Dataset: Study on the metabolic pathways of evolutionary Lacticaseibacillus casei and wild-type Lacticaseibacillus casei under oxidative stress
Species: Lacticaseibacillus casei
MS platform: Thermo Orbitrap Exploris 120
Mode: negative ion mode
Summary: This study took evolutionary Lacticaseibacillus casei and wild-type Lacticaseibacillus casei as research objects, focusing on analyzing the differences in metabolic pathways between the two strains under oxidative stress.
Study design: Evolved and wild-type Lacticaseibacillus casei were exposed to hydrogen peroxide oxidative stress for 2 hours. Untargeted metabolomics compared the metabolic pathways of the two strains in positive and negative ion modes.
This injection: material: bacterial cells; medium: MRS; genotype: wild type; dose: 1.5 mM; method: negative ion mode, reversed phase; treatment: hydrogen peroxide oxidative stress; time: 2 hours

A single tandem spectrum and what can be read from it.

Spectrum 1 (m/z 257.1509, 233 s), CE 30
100.0412   33;
100.0768   48 "C5H10NO-";
116.0717   404 "C5H10NO2-";
120.9004   47;
125.8737   34;
126.0560   55 "C6H8NO2-";
127.8703   55;
128.0733   35;
129.1031   233 "C6H13N2O-";
130.0873   506 "C6H12NO2-";
140.0720   126 "C7H10NO2-";
143.1182   36;
169.0985   42 "C8H13N2O2-";
169.1356   47 "C9H17N2O-";
170.1197   64 "C9H16NO2-";
185.1659   960 "C10H21N2O-";
213.1604   316 "C11H21N2O2-";
214.1075   38;
219.8464   192;
220.8445   60;
221.8427   422;
226.9496   77;
257.1507   1000 "precursor"

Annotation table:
1 (257.1509): Likely formula C12H22N2O4 ([M-H]-, ion C12H21N2O4-). Class: Carboxylic acids and derivatives.
